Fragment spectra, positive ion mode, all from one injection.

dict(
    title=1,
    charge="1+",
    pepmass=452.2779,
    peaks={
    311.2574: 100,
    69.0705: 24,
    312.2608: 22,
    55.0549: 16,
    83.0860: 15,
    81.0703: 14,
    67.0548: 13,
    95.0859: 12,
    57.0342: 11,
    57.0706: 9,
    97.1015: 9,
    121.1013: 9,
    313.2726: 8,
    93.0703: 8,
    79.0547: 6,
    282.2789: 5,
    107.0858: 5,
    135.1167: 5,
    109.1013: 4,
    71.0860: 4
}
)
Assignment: lysophosphatidylethanolamine; LPE 16:1; C21H42NO7P; [M+H]+. The chain is known only by its carbons and double bonds. Elutes at 2.8 min.
Fragment ions: 282.2789 C18H36NO+; 135.1167 C10H15+; 107.0858 C8H11+; 97.1015 C7H13+; 95.0859 C7H11+; 93.0703 C7H9+; 83.0860 C6H11+; 81.0703 C6H9+; 79.0547 C6H7+; 69.0705 C5H9+; 67.0548 C5H7+; 57.0706 C4H9+; 57.0342 C3H5O+; 55.0549 C4H7+

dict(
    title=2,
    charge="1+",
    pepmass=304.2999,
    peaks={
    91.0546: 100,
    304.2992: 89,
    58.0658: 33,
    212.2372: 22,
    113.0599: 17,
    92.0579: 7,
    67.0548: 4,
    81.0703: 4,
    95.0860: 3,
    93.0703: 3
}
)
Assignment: Benzododecinium, CCCCCCCCCCCC[N+](C)(C)Cc1ccccc1 or a close isomer (C21H38N, [M]+). Class: Benzene and substituted derivatives. Confidence 0.92. Elutes at 2.9 min.
Ranked candidates for C21H38N [M]+: Benzododecinium, CCCCCCCCCCCC[N+](C)(C)Cc1ccccc1 0.47; not listed 0.53
Fragment ions: 304.2992 C21H38N+ precursor; 212.2372 C14H30N+ loss of C7H8; 91.0546 C7H7+; 67.0548 C5H7+; 58.0658 C3H8N+

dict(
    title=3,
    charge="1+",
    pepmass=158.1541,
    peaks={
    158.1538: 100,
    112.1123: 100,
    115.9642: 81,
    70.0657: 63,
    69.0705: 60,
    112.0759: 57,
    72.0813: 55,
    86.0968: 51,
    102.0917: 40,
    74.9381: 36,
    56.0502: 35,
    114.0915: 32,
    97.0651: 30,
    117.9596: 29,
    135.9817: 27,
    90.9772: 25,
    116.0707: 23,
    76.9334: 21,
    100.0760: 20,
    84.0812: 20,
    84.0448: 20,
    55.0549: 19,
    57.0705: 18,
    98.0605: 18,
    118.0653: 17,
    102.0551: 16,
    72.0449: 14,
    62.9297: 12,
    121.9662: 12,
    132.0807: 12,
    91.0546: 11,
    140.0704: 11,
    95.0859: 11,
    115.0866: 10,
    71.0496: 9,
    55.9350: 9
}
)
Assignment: Likely formula C9H19NO ([M+H]+, ion C9H20NO+). Confidence 0.92. Elutes at 2.9 min.
Fragment ions: 158.1538 C9H20NO+ precursor; 114.0915 C6H12NO+ loss of C3H8; 112.1123 C7H14N+ loss of C2H6O; 102.0917 C5H12NO+ loss of C4H8; 100.0760 C5H10NO+ loss of C4H10; 95.0859 C7H11+ loss of C2H9NO; 86.0968 C5H12N+ loss of C4H8O; 84.0812 C5H10N+ loss of C4H10O; 72.0813 C4H10N+ loss of C5H10O; 72.0449 C3H6NO+ loss of C6H14; 71.0496 C4H7O+ loss of C5H13N; 70.0657 C4H8N+ loss of C5H12O; 69.0705 C5H9+ loss of C4H11NO; 57.0705 C4H9+; 56.0502 C3H6N+; 55.0549 C4H7+

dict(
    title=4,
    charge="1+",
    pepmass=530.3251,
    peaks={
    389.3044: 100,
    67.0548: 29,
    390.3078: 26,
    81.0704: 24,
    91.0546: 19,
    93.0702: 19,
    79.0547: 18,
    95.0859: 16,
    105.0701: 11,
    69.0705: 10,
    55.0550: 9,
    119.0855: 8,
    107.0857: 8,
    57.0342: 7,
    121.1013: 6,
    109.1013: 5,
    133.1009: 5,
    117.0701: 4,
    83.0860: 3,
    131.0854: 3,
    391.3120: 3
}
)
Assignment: lysophosphatidylethanolamine; LPE 22:4; C27H48NO7P; [M+H]+. Elutes at 3.0 min.
Fragment ions: 133.1009 C10H13+; 119.0855 C9H11+; 109.1013 C8H13+; 107.0857 C8H11+; 105.0701 C8H9+; 95.0859 C7H11+; 93.0702 C7H9+; 91.0546 C7H7+; 81.0704 C6H9+; 79.0547 C6H7+; 69.0705 C5H9+; 67.0548 C5H7+; 57.0342 C3H5O+; 55.0550 C4H7+

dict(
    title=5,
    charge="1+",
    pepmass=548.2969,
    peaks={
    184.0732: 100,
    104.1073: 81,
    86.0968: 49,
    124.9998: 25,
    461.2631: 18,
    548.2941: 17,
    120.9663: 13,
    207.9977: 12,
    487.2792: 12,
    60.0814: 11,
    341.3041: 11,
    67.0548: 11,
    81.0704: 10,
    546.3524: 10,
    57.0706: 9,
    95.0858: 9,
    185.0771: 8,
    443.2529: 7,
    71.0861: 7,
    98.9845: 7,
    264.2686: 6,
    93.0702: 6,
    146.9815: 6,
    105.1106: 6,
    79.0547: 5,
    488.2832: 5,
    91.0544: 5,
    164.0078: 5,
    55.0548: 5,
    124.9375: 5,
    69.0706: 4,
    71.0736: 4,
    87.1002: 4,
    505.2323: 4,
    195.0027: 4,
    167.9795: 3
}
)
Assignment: Ion formula C24H48NNaO9P+; adduct and structure open. Class: Glycerophospholipids. This ion alone may not settle the call. Confidence 0.91. Elutes at 2.9 min.
Fragment ions: 548.2941 C24H48NNaO9P+ precursor; 264.2686 C18H34N+; 207.9977 C3H8NNaO6P+; 164.0078 C2H8NNaO4P+; 146.9815 C2H5NaO4P+; 104.1073 C5H14NO+; 95.0858 C7H11+; 93.0702 C7H9+; 91.0544 C7H7+; 86.0968 C5H12N+; 81.0704 C6H9+; 79.0547 C6H7+; 71.0861 C5H11+; 69.0706 C5H9+; 67.0548 C5H7+; 60.0814 C3H10N+; 57.0706 C4H9+; 55.0548 C4H7+

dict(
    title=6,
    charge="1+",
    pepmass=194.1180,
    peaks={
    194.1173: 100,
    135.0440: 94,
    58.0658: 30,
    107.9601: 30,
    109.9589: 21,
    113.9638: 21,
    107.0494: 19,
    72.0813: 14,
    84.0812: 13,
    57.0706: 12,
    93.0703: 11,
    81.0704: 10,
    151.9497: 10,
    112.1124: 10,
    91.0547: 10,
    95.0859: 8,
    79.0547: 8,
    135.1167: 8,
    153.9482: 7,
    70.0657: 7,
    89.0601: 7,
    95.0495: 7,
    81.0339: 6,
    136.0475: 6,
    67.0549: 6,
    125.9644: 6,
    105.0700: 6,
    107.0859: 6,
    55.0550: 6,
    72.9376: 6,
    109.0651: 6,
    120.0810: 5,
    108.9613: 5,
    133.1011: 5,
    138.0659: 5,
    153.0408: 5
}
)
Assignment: Ion formula C11H16NO2+; adduct and structure open. Confidence 0.97. Elutes at 2.8 min.
Ranked candidates for C11H16NO2 [M]+: (4-carboxyphenyl)methyl-trimethylazanium, C[N+](C)(C)Cc1ccc(C(=O)O)cc1 0.30; not listed 0.70
Fragment ions: 194.1173 C11H16NO2+ precursor; 135.1167 C10H15+ loss of CHNO2; 135.0440 C8H7O2+ loss of C3H9N; 133.1011 C10H13+ loss of CH3NO2; 120.0810 C8H10N+ loss of C3H6O2; 112.1124 C7H14N+ loss of C4H2O2; 109.0651 C7H9O+ loss of C4H7NO; 107.0859 C8H11+ loss of C3H5NO2; 107.0494 C7H7O+ loss of C4H9NO; 105.0700 C8H9+ loss of C3H7NO2; 95.0859 C7H11+ loss of C4H5NO2; 95.0495 C6H7O+ loss of C5H9NO; 93.0703 C7H9+; 91.0547 C7H7+; 84.0812 C5H10N+; 81.0704 C6H9+; 81.0339 C5H5O+; 79.0547 C6H7+; 72.0813 C4H10N+; 70.0657 C4H8N+; 67.0549 C5H7+; 58.0658 C3H8N+; 57.0706 C4H9+; 55.0550 C4H7+

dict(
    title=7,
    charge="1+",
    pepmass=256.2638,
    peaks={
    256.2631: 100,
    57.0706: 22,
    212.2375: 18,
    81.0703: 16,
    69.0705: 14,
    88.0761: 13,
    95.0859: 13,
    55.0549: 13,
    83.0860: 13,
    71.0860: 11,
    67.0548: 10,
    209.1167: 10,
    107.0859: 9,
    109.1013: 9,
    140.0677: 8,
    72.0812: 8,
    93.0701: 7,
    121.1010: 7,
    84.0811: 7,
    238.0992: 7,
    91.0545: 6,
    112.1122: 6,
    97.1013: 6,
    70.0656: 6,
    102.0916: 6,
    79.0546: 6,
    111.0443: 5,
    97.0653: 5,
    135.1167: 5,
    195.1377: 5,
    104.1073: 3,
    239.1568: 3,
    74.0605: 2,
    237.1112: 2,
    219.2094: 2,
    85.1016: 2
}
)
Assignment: Ion formula C16H34NO+; adduct and structure open. Confidence 1.00. Elutes at 2.8 min.
Fragment ions: 256.2631 C16H34NO+ precursor; 212.2375 C14H30N+ loss of C2H4O; 135.1167 C10H15+; 109.1013 C8H13+; 107.0859 C8H11+; 97.1013 C7H13+; 97.0653 C6H9O+; 95.0859 C7H11+; 93.0701 C7H9+; 85.1016 C6H13+; 83.0860 C6H11+; 81.0703 C6H9+; 79.0546 C6H7+; 71.0860 C5H11+; 69.0705 C5H9+; 67.0548 C5H7+; 57.0706 C4H9+; 55.0549 C4H7+

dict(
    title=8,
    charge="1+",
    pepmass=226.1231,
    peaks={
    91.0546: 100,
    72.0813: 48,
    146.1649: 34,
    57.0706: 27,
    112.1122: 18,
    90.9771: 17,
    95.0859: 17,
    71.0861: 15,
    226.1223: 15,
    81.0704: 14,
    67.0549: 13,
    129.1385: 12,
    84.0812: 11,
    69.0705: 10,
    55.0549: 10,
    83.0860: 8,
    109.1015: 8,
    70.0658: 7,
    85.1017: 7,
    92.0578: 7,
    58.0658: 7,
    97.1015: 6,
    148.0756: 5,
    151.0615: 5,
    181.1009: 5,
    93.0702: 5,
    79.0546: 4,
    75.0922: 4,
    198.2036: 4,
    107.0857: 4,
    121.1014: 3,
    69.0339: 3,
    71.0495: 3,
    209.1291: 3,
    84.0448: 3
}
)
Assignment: Likely formula C15H15NO ([M+H]+, ion C15H16NO+). Confidence 0.91. Elutes at 2.8 min.
Fragment ions: 226.1223 C15H16NO+ precursor; 181.1009 C14H13+ loss of CH3NO; 148.0756 C9H10NO+ loss of C6H6; 95.0859 C7H11+; 93.0702 C7H9+; 91.0546 C7H7+; 84.0812 C5H10N+; 83.0860 C6H11+; 81.0704 C6H9+; 79.0546 C6H7+; 72.0813 C4H10N+; 71.0861 C5H11+; 70.0658 C4H8N+; 69.0705 C5H9+; 67.0549 C5H7+; 58.0658 C3H8N+; 57.0706 C4H9+; 55.0549 C4H7+

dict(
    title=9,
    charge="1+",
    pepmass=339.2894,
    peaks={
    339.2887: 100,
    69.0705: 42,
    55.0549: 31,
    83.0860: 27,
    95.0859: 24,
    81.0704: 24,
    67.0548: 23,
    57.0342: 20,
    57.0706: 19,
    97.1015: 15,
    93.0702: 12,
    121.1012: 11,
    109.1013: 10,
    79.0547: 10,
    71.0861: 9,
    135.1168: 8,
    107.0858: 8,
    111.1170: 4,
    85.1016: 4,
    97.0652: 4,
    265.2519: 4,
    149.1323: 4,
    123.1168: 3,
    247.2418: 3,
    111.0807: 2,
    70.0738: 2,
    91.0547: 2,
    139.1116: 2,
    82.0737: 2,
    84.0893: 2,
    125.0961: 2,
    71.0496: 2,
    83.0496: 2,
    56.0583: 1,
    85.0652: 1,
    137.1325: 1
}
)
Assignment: Ion formula C21H39O3+; adduct and structure open. Class: Glycerolipids. Confidence 1.00. Elutes at 2.9 min.
Fragment ions: 339.2887 C21H39O3+ precursor; 247.2418 C18H31+ loss of C3H8O3; 149.1323 C11H17+; 139.1116 C9H15O+; 135.1168 C10H15+; 123.1168 C9H15+; 111.1170 C8H15+; 111.0807 C7H11O+; 109.1013 C8H13+; 107.0858 C8H11+; 97.1015 C7H13+; 97.0652 C6H9O+; 95.0859 C7H11+; 93.0702 C7H9+; 91.0547 C7H7+; 85.1016 C6H13+; 83.0860 C6H11+; 81.0704 C6H9+; 79.0547 C6H7+; 71.0861 C5H11+; 69.0705 C5H9+; 67.0548 C5H7+; 57.0706 C4H9+; 57.0342 C3H5O+; 55.0549 C4H7+

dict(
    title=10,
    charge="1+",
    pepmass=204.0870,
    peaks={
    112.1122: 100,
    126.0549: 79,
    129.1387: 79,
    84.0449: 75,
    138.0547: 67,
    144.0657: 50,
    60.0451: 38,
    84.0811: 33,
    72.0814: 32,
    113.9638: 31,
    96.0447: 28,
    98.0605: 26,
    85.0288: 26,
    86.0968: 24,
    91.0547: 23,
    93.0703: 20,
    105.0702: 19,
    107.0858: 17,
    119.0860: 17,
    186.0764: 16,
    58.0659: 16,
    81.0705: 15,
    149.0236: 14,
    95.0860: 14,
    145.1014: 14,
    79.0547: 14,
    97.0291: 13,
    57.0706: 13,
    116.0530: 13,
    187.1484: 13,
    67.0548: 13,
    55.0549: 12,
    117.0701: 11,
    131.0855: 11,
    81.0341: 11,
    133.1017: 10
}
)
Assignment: Ion formula C8H14NO5+; adduct and structure open. Confidence 1.00. Elutes at 2.9 min.
Fragment ions: 186.0764 C8H12NO4+ loss of H2O; 144.0657 C6H10NO3+ loss of C2H4O2; 138.0547 C7H8NO2+ loss of CH6O3; 126.0549 C6H8NO2+ loss of C2H6O3; 98.0605 C5H8NO+; 97.0291 C5H5O2+; 96.0447 C5H6NO+; 95.0860 C7H11+; 93.0703 C7H9+; 91.0547 C7H7+; 86.0968 C5H12N+; 85.0288 C4H5O2+; 84.0811 C5H10N+; 84.0449 C4H6NO+; 81.0705 C6H9+; 81.0341 C5H5O+; 79.0547 C6H7+; 72.0814 C4H10N+; 67.0548 C5H7+; 60.0451 C2H6NO+; 58.0659 C3H8N+; 57.0706 C4H9+; 55.0549 C4H7+

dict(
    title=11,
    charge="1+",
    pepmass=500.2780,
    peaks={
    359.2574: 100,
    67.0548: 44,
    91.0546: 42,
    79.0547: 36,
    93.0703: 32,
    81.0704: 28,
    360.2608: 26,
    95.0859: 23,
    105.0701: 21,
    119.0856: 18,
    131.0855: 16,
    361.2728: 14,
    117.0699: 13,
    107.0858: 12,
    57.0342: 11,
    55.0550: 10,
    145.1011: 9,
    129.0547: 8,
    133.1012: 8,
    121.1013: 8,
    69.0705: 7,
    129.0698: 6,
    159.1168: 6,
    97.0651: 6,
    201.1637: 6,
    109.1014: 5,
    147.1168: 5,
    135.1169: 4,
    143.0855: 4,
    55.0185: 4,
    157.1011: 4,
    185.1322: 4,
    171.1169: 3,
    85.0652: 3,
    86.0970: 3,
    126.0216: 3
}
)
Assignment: Lipid: LPE 20:5 (C25H42NO7P, [M+H]+). Double-bond position and branching are not determined. Elutes at 2.8 min.
Fragment ions: 201.1637 C15H21+; 159.1168 C12H15+; 147.1168 C11H15+; 145.1011 C11H13+; 143.0855 C11H11+; 135.1169 C10H15+; 133.1012 C10H13+; 131.0855 C10H11+; 129.0698 C10H9+; 129.0547 C6H9O3+; 119.0856 C9H11+; 117.0699 C9H9+; 109.1014 C8H13+; 107.0858 C8H11+; 105.0701 C8H9+; 97.0651 C6H9O+; 95.0859 C7H11+; 93.0703 C7H9+; 91.0546 C7H7+; 81.0704 C6H9+; 79.0547 C6H7+; 69.0705 C5H9+; 67.0548 C5H7+; 57.0342 C3H5O+; 55.0550 C4H7+; 55.0185 C3H3O+

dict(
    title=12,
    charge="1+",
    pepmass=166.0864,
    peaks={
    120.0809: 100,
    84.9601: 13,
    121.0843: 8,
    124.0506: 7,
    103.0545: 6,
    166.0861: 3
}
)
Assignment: Tentative: Phenylalanine (C9H11NO2, [M+H]+), c1ccccc1CC(N)C(=O)O, or a close isomer. (Organic acids and derivatives > Carboxylic acids and derivatives). Elutes at 2.9 min.
Fragment ions: 166.0861 C9H12NO2+ precursor; 120.0809 C8H10N+ loss of CH2O2; 103.0545 C8H7+ loss of CH5NO2

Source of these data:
Instrument: Q Exactive Plus
Run type: blank
Method: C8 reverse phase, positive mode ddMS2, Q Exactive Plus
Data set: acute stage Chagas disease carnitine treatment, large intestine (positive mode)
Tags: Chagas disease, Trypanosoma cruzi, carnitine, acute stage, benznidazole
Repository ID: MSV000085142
